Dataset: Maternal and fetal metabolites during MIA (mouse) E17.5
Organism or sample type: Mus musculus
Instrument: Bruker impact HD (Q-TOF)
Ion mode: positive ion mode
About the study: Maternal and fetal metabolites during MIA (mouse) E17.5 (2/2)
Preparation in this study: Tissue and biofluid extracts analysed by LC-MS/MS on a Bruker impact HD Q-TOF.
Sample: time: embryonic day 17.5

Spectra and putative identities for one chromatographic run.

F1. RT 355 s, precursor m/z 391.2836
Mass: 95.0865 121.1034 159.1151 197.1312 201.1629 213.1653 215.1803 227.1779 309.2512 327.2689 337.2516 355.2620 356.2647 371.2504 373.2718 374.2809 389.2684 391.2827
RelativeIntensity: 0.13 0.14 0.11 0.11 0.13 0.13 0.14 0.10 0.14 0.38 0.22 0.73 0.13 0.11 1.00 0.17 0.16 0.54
Ion formula C24H39O4+; adduct and structure open. Likely class: Steroids and steroid derivatives. May be an in-source fragment.
Annotated peaks: m/z 391.2827 C24H39O4+ (precursor); m/z 374.2809 C24H38O3+•; m/z 373.2718 C24H37O3+ loss of H2O; m/z 355.2620 C24H35O2+ loss of 2 H2O; m/z 337.2516 C24H33O+ loss of 3 H2O; m/z 227.1779 C17H23+; m/z 201.1629 C15H21+; m/z 197.1312 C15H17+

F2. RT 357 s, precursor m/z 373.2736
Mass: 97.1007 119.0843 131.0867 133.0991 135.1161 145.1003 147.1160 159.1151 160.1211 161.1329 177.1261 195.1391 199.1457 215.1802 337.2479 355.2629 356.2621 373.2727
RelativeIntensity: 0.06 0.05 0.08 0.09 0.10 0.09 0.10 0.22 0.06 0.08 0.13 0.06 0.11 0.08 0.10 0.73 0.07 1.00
Ion formula C24H37O3+; adduct and structure open. Likely class: Steroids and steroid derivatives. May be an in-source fragment.
Annotated peaks: m/z 373.2727 C24H37O3+ (precursor); m/z 355.2629 C24H35O2+ loss of H2O; m/z 177.1261 C12H17O+; m/z 147.1160 C11H15+; m/z 145.1003 C11H13+; m/z 135.1161 C10H15+; m/z 119.0843 C9H11+; m/z 97.1007 C7H13+

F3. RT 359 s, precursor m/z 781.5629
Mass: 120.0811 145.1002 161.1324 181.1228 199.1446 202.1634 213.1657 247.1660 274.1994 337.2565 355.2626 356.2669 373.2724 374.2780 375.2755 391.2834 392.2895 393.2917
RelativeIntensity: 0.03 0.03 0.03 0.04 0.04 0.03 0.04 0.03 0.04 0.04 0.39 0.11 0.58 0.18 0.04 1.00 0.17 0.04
Ion formula C48H77O8+; adduct and structure open. Likely class: Steroids and steroid derivatives.
Annotated peaks: m/z 391.2834 C24H39O4+; m/z 373.2724 C24H37O3+; m/z 355.2626 C24H35O2+; m/z 337.2565 C17H37O6+

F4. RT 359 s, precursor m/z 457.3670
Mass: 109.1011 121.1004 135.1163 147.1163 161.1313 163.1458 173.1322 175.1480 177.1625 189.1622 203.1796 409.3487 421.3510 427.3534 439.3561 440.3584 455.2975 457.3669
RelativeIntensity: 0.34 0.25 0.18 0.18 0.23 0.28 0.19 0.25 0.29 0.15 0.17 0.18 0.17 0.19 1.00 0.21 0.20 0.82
Likely formula C30H48O3 ([M+H]+, ion C30H49O3+).
Annotated peaks: m/z 457.3669 C30H49O3+ (precursor); m/z 439.3561 C30H47O2+ loss of H2O; m/z 427.3534 C29H47O2+ loss of CH2O; m/z 203.1796 C15H23+; m/z 189.1622 C14H21+; m/z 177.1625 C13H21+; m/z 175.1480 C13H19+; m/z 173.1322 C13H17+; m/z 161.1313 C12H17+; m/z 147.1163 C11H15+; m/z 135.1163 C10H15+; m/z 121.1004 C9H13+; m/z 109.1011 C8H13+

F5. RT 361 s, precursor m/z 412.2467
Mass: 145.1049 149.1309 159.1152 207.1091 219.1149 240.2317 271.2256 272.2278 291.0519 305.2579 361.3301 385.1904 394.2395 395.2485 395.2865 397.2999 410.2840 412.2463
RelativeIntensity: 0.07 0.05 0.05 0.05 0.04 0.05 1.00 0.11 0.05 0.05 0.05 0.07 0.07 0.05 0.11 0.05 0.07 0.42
Lipid: LPE 13:0 (C18H38NO7P, [M+H]+). The spectrum gives chain length, not branching or attachment site.
Annotated peaks: m/z 412.2463 C18H39NO7P+ (precursor); m/z 271.2256 C16H31O3+; m/z 240.2317 C15H30NO+; m/z 219.1149 C17H15+; m/z 159.1152 C12H15+; m/z 149.1309 C11H17+

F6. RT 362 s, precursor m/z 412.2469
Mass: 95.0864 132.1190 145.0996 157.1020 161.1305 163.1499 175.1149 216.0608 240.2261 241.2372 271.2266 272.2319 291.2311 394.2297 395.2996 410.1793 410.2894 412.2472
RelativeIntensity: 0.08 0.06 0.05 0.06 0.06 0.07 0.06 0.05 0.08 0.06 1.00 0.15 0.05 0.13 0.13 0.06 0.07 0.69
Level 3: LPE 13:0 | C18H38NO7P | [M+H]+.
Annotated peaks: m/z 412.2472 C18H39NO7P+ (precursor); m/z 271.2266 C16H31O3+; m/z 145.0996 C11H13+

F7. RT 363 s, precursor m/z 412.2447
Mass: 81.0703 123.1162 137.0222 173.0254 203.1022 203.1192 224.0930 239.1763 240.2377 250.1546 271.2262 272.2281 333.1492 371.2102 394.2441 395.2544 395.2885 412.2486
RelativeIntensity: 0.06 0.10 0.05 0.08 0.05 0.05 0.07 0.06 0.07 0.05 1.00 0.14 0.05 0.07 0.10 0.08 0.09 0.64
Lipid: LPE 13:0 (C18H38NO7P, [M+H]+).
Annotated peaks: m/z 412.2486 C18H39NO7P+ (precursor); m/z 271.2262 C16H31O3+; m/z 250.1546 C11H25NO3P+; m/z 239.1763 C11H28O3P+; m/z 137.0222 C7H5O3+; m/z 123.1162 C9H15+; m/z 81.0703 C6H9+

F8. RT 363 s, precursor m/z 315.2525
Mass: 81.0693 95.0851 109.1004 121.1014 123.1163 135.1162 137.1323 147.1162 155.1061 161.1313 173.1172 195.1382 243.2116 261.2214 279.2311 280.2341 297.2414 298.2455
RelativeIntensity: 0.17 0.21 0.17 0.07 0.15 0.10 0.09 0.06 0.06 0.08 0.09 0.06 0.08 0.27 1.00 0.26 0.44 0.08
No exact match. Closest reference: FA 18:2;O ([M+H]+ 297.2424), shifted by +18.0106 (+H2O). Ion formula C18H35O4+. The link is tentative.
Annotated peaks: m/z 297.2414 C18H33O3+ loss of H2O; m/z 279.2311 C18H31O2+ loss of 2 H2O; m/z 261.2214 C18H29O+ loss of 3 H2O; m/z 161.1313 C12H17+; m/z 147.1162 C11H15+; m/z 137.1323 C10H17+; m/z 135.1162 C10H15+; m/z 123.1163 C9H15+; m/z 121.1014 C9H13+; m/z 109.1004 C8H13+; m/z 95.0851 C7H11+; m/z 81.0693 C6H9+

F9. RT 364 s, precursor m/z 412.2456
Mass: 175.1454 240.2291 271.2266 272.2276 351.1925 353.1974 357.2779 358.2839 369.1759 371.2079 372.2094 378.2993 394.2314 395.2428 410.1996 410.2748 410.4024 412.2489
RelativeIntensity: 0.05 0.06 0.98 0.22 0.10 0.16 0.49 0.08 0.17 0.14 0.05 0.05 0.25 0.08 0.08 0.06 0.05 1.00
lysophosphatidylethanolamine; LPE 13:0; C18H38NO7P; [M+H]+. The spectrum gives chain length, not branching or attachment site.
Annotated peaks: m/z 412.2489 C18H39NO7P+ (precursor); m/z 351.1925 C16H32O6P+ loss of C2H7NO; m/z 271.2266 C16H31O3+

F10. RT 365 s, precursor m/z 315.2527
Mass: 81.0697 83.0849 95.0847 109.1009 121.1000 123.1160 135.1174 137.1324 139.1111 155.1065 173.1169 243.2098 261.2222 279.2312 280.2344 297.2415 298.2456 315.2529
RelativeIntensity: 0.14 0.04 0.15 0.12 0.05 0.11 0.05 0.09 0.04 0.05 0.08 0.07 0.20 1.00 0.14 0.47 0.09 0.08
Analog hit: FA 18:2;O | [M+H]+ | delta +18.0106 | +H2O. That gives C18H35O4+. The link is tentative.
Annotated peaks: m/z 315.2529 C18H35O4+ (precursor); m/z 297.2415 C18H33O3+ loss of H2O; m/z 279.2312 C18H31O2+ loss of 2 H2O; m/z 243.2098 C18H27+ loss of H8O4; m/z 139.1111 C9H15O+; m/z 137.1324 C10H17+; m/z 123.1160 C9H15+; m/z 121.1000 C9H13+; m/z 109.1009 C8H13+; m/z 95.0847 C7H11+; m/z 83.0849 C6H11+; m/z 81.0697 C6H9+

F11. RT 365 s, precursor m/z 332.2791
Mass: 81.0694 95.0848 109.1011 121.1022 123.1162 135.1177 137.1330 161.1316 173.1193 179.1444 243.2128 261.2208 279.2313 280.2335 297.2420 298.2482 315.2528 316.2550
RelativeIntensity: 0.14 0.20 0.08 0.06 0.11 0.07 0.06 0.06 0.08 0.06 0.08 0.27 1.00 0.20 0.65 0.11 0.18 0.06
Likely formula C18H34O4 ([M+NH4]+, ion C18H38NO4+).
Annotated peaks: m/z 315.2528 C18H35O4+ loss of NH3; m/z 297.2420 C18H33O3+ loss of H2O + NH3; m/z 279.2313 C18H31O2+ loss of 2 H2O + NH3; m/z 261.2208 C18H29O+ loss of H9NO3; m/z 161.1316 C12H17+; m/z 123.1162 C9H15+; m/z 109.1011 C8H13+; m/z 95.0848 C7H11+; m/z 81.0694 C6H9+

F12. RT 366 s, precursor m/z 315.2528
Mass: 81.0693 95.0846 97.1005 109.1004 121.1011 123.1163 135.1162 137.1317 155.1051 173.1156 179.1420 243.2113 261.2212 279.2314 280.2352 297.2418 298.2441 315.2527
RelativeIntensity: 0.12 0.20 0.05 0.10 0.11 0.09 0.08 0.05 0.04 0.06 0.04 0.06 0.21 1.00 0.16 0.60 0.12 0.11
Ion formula C18H35O4+; adduct and structure open.
Annotated peaks: m/z 315.2527 C18H35O4+ (precursor); m/z 297.2418 C18H33O3+ loss of H2O; m/z 279.2314 C18H31O2+ loss of 2 H2O; m/z 261.2212 C18H29O+ loss of 3 H2O; m/z 173.1156 C9H17O3+; m/z 155.1051 C9H15O2+; m/z 137.1317 C10H17+; m/z 135.1162 C10H15+; m/z 123.1163 C9H15+; m/z 121.1011 C9H13+; m/z 109.1004 C8H13+; m/z 97.1005 C7H13+; m/z 95.0846 C7H11+; m/z 81.0693 C6H9+

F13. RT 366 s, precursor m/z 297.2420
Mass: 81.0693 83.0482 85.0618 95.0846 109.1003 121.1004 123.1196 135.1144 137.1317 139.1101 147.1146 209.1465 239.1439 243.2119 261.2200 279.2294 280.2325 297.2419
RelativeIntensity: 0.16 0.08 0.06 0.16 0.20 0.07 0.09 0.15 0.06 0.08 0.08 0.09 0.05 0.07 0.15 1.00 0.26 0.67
Ion formula C18H33O3+; adduct and structure open. May be an in-source fragment.
Annotated peaks: m/z 297.2419 C18H33O3+ (precursor); m/z 279.2294 C18H31O2+ loss of H2O; m/z 261.2200 C18H29O+ loss of 2 H2O; m/z 137.1317 C10H17+; m/z 121.1004 C9H13+; m/z 109.1003 C8H13+; m/z 95.0846 C7H11+; m/z 83.0482 C5H7O+; m/z 81.0693 C6H9+

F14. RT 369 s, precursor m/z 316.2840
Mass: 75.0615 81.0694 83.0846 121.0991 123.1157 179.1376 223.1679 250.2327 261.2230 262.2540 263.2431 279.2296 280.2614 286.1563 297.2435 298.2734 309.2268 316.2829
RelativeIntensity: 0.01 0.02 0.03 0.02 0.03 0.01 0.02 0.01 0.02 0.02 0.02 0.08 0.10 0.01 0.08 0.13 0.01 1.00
Ion formula C18H38NO3+; adduct and structure open.
Annotated peaks: m/z 316.2829 C18H38NO3+ (precursor); m/z 298.2734 C18H36NO2+ loss of H2O; m/z 280.2614 C18H34NO+ loss of 2 H2O; m/z 123.1157 C9H15+; m/z 83.0846 C6H11+; m/z 81.0694 C6H9+
Candidates for C18H37NO3 [M+H]+, with the chance of each: Prosopine, CC(O)CCCCCCCCCCC1CCC(O)C(CO)N1: 0.14; none of these: 0.86

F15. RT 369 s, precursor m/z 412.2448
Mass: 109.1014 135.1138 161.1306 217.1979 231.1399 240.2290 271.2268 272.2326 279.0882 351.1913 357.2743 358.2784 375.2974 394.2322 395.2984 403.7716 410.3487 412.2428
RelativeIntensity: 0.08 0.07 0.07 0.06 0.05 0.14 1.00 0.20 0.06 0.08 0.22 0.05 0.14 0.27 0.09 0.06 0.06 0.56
[M+H]+ of LPE 13:0, C18H38NO7P (rule-based lipid annotation). Branching and the place of the chain on the backbone are not determined.
Annotated peaks: m/z 412.2428 C18H39NO7P+ (precursor); m/z 394.2322 C18H37NO6P+ loss of H2O; m/z 351.1913 C16H32O6P+ loss of C2H7NO; m/z 271.2268 C16H31O3+; m/z 109.1014 C8H13+

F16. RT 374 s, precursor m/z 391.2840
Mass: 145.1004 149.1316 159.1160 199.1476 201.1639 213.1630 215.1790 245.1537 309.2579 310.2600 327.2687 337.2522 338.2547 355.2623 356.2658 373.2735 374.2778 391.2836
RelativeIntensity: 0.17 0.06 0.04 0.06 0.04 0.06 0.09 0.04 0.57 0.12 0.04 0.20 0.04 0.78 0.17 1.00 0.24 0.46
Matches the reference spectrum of 12-Ketolithocholic acid. Formula C24H38O4, ion [M+H]+, structure CC(CCC(=O)O)C1CCC2C3CCC4CC(O)CCC4(C)C3CC(=O)C12C. Class: Lipids and lipid-like molecules / Steroids and steroid derivatives.
Annotated peaks: m/z 391.2836 C24H39O4+ (precursor); m/z 373.2735 C24H37O3+ loss of H2O; m/z 355.2623 C24H35O2+ loss of 2 H2O; m/z 337.2522 C24H33O+ loss of 3 H2O; m/z 309.2579 C23H33+ loss of CH6O4; m/z 245.1537 C16H21O2+; m/z 215.1790 C16H23+; m/z 213.1630 C16H21+; m/z 201.1639 C15H21+; m/z 199.1476 C15H19+; m/z 149.1316 C11H17+; m/z 145.1004 C11H13+

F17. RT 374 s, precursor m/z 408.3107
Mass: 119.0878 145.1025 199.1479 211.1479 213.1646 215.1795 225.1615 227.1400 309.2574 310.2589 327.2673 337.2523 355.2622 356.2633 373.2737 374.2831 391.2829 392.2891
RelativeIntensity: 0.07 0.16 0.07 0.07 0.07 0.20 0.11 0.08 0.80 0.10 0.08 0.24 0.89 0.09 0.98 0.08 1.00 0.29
Ion formula C24H42NO4+; adduct and structure open. Likely class: Steroids and steroid derivatives.
Annotated peaks: m/z 391.2829 C24H39O4+ loss of NH3; m/z 373.2737 C24H37O3+ loss of H2O + NH3; m/z 355.2622 C24H35O2+ loss of 2 H2O + NH3; m/z 337.2523 C24H33O+ loss of H9NO3; m/z 327.2673 C23H35O+ loss of CH7NO3; m/z 309.2574 C23H33+ loss of CH9NO4; m/z 215.1795 C16H23+; m/z 211.1479 C16H19+; m/z 199.1479 C15H19+

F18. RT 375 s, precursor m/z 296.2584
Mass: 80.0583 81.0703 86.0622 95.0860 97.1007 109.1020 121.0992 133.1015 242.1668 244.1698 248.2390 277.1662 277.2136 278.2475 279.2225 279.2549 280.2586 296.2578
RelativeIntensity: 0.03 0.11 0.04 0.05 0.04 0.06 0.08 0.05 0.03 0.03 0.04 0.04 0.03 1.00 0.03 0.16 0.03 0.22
Ion formula C18H34NO2+; adduct and structure open.
Annotated peaks: m/z 296.2578 C18H34NO2+ (precursor); m/z 278.2475 C18H32NO+ loss of H2O; m/z 133.1015 C10H13+; m/z 97.1007 C7H13+; m/z 95.0860 C7H11+; m/z 81.0703 C6H9+

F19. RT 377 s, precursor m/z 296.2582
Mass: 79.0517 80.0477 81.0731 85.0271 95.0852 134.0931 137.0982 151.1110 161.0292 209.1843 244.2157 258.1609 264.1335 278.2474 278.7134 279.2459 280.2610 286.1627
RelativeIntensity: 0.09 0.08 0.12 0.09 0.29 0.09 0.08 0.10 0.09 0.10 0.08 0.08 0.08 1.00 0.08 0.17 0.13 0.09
Ion formula C18H34NO2+; adduct and structure open.
Annotated peaks: m/z 278.2474 C18H32NO+ loss of H2O; m/z 151.1110 C10H15O+; m/z 95.0852 C7H11+; m/z 85.0271 C4H5O2+

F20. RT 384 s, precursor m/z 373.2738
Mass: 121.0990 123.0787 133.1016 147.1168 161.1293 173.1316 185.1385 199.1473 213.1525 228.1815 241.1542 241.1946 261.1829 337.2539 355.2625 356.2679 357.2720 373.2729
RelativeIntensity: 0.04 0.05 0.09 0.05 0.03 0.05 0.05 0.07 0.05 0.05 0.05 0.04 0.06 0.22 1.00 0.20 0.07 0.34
Ion formula C24H37O3+; adduct and structure open. Likely class: Steroids and steroid derivatives.
Annotated peaks: m/z 373.2729 C24H37O3+ (precursor); m/z 355.2625 C24H35O2+ loss of H2O; m/z 261.1829 C17H25O2+; m/z 199.1473 C15H19+; m/z 173.1316 C13H17+; m/z 147.1168 C11H15+; m/z 133.1016 C10H13+

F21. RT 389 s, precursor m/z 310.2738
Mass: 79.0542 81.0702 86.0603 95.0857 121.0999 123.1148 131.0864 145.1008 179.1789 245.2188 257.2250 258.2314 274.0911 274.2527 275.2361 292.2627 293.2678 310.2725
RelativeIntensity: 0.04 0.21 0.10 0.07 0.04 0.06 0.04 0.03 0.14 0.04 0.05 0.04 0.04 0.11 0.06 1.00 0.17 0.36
Ion formula C19H36NO2+; adduct and structure open.
Annotated peaks: m/z 310.2725 C19H36NO2+ (precursor); m/z 292.2627 C19H34NO+ loss of H2O; m/z 275.2361 C19H31O+ loss of H2O + NH3; m/z 274.2527 C19H32N+ loss of 2 H2O; m/z 257.2250 C19H29+ loss of 2 H2O + NH3; m/z 179.1789 C13H23+; m/z 121.0999 C9H13+; m/z 95.0857 C7H11+; m/z 86.0603 C4H8NO+; m/z 81.0702 C6H9+; m/z 79.0542 C6H7+

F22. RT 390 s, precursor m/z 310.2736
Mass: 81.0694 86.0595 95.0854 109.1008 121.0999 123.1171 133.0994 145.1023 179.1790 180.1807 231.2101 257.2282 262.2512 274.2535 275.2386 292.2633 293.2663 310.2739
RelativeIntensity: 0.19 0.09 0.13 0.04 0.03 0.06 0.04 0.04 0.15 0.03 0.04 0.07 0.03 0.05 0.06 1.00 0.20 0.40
Ion formula C19H36NO2+; adduct and structure open.
Annotated peaks: m/z 310.2739 C19H36NO2+ (precursor); m/z 292.2633 C19H34NO+ loss of H2O; m/z 179.1790 C13H23+; m/z 123.1171 C9H15+; m/z 109.1008 C8H13+; m/z 95.0854 C7H11+; m/z 86.0595 C4H8NO+; m/z 81.0694 C6H9+

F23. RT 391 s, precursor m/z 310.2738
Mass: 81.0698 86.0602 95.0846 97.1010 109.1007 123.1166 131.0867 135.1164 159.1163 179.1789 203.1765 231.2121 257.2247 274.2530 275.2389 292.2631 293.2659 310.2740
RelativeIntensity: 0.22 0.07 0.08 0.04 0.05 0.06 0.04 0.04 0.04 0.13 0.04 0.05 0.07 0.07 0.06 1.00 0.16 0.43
Ion formula C19H36NO2+; adduct and structure open.
Annotated peaks: m/z 310.2740 C19H36NO2+ (precursor); m/z 292.2631 C19H34NO+ loss of H2O; m/z 274.2530 C19H32N+ loss of 2 H2O; m/z 257.2247 C19H29+ loss of 2 H2O + NH3; m/z 179.1789 C13H23+; m/z 123.1166 C9H15+; m/z 109.1007 C8H13+; m/z 95.0846 C7H11+; m/z 86.0602 C4H8NO+; m/z 81.0698 C6H9+

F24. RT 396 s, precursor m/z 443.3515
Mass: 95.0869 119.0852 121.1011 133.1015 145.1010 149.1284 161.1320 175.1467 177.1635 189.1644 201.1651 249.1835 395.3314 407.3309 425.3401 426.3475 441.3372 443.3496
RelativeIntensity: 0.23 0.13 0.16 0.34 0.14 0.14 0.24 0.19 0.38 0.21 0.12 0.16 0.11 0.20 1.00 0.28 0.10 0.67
Ion formula C29H47O3+; adduct and structure open.
Annotated peaks: m/z 443.3496 C29H47O3+ (precursor); m/z 426.3475 C29H46O2+•; m/z 425.3401 C29H45O2+ loss of H2O; m/z 407.3309 C29H43O+ loss of 2 H2O; m/z 249.1835 C16H25O2+; m/z 177.1635 C13H21+; m/z 175.1467 C13H19+; m/z 161.1320 C12H17+; m/z 145.1010 C11H13+; m/z 133.1015 C10H13+; m/z 121.1011 C9H13+; m/z 119.0852 C9H11+

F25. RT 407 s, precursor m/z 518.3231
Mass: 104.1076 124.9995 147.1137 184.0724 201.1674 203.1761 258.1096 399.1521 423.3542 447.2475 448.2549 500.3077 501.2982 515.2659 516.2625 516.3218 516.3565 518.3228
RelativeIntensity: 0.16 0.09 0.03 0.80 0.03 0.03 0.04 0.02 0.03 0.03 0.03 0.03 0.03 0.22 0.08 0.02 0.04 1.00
Lipid: LPC 18:3 (C26H48NO7P, [M+H]+). Double-bond position and branching are not determined.
Annotated peaks: m/z 518.3228 C26H49NO7P+ (precursor); m/z 447.2475 C22H40O7P+ loss of C4H9N; m/z 258.1096 C8H21NO6P+; m/z 184.0724 C5H15NO4P+; m/z 124.9995 C2H6O4P+

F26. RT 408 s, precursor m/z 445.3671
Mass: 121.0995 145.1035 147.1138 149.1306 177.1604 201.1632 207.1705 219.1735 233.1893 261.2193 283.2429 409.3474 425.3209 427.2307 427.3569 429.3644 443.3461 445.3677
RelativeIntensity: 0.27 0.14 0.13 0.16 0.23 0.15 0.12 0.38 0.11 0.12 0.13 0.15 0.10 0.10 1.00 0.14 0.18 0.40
Ion formula C29H49O3+; adduct and structure open.
Annotated peaks: m/z 445.3677 C29H49O3+ (precursor); m/z 427.3569 C29H47O2+ loss of H2O; m/z 261.2193 C18H29O+; m/z 233.1893 C16H25O+; m/z 219.1735 C15H23O+; m/z 201.1632 C15H21+
Candidates for C29H48O3 [M+H]+, with the chance of each: CC1CCC2CCC3(C)C(=CCC4C5(C)CC(O)C(O)C(C)(C)C5CCC43C)C2C1(C)O: 0.11; none of these: 0.89

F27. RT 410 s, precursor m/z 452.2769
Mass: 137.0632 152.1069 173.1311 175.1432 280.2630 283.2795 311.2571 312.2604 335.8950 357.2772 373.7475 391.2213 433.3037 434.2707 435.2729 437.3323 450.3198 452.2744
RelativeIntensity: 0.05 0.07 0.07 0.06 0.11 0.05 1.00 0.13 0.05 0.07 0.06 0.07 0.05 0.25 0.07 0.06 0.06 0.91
LPE 16:1, C21H42NO7P, [M+H]+; lysophosphatidylethanolamine by its class-specific fragments. The chain is known only by its carbons and double bonds.
Annotated peaks: m/z 452.2744 C21H43NO7P+ (precursor); m/z 391.2213 C19H36O6P+ loss of C2H7NO; m/z 311.2571 C19H35O3+; m/z 280.2630 C18H34NO+; m/z 173.1311 C13H17+; m/z 152.1069 C9H14NO+

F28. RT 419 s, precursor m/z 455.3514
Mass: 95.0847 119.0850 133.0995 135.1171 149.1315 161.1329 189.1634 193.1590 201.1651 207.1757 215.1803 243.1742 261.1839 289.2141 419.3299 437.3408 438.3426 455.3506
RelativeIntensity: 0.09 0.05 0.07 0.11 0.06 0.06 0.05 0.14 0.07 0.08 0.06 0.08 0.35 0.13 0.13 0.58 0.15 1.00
Ion formula C30H47O3+; adduct and structure open. Likely class: Prenol lipids.
Annotated peaks: m/z 455.3506 C30H47O3+ (precursor); m/z 437.3408 C30H45O2+ loss of H2O; m/z 419.3299 C30H43O+ loss of 2 H2O; m/z 289.2141 C19H29O2+; m/z 261.1839 C17H25O2+; m/z 243.1742 C17H23O+; m/z 189.1634 C14H21+; m/z 149.1315 C11H17+; m/z 135.1171 C10H15+; m/z 119.0850 C9H11+; m/z 95.0847 C7H11+

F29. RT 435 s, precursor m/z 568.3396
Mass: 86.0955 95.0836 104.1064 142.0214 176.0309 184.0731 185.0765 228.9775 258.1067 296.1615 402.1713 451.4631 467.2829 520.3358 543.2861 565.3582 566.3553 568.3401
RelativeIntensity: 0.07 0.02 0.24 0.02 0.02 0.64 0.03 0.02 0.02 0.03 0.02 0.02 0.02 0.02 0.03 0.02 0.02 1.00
Fragments are those of a lysophosphatidylcholine. Mass fits LPC 22:6, C30H50NO7P, as [M+H]+. Double-bond position and branching are not determined.
Annotated peaks: m/z 568.3401 C30H51NO7P+ (precursor); m/z 296.1615 C12H27NO5P+; m/z 184.0731 C5H15NO4P+; m/z 104.1064 C5H14NO+; m/z 86.0955 C5H12N+
